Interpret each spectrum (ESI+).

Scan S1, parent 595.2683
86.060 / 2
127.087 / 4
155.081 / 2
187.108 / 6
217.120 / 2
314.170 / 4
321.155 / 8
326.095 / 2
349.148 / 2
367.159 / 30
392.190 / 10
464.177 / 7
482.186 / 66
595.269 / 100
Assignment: Ion C24H40N6NaO10+, likely [M+Na]+ of C24H40N6O10; structure open. Class: Carboxylic acids and derivatives. This ion alone may not settle the call. (p = 0.90). tR 1.9 min.
Peak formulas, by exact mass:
- 187.108 C8H15N2O3+
- 314.170 C14H24N3O5+
- 392.190 C16H27N5NaO5+
- 482.186 C18H29N5NaO9+
- 595.269 C24H40N6NaO10+ precursor

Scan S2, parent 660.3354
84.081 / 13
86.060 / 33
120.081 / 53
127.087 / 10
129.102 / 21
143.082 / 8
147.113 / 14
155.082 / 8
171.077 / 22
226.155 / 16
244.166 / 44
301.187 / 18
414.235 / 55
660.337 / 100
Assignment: Ion C31H46N7O9+, likely [M+H]+ of C31H45N7O9; structure open. Class: Carboxylic acids and derivatives. (p = 0.99). tR 2.0 min.
Peak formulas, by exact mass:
- 84.081 C5H10N+
- 86.060 C4H8NO+
- 120.081 C8H10N+
- 129.102 C6H13N2O+
- 143.082 C6H11N2O2+
- 147.113 C6H15N2O2+
- 171.077 C7H11N2O3+
- 226.155 C11H20N3O2+
- 244.166 C11H22N3O3+
- 301.187 C13H25N4O4+
- 414.235 C18H32N5O6+
- 660.337 C31H46N7O9+ precursor

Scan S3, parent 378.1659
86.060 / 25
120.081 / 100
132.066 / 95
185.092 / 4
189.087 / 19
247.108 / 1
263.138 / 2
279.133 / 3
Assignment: Ion C18H24N3O6+, likely [M+H]+ of C18H23N3O6; structure open. Class: Carboxylic acids and derivatives. (p = 0.97). tR 2.0 min.
Peak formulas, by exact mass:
- 86.060 C4H8NO+
- 120.081 C8H10N+
- 132.066 C5H10NO3+
- 185.092 C8H13N2O3+
- 189.087 C7H13N2O4+

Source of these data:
Sample origin: Bacillus
Instrument: Q Exactive
Preparation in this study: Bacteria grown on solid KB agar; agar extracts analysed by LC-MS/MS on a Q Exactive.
Sample metadata: time: 48 h
Study: Pseud Bac interaction
MassIVE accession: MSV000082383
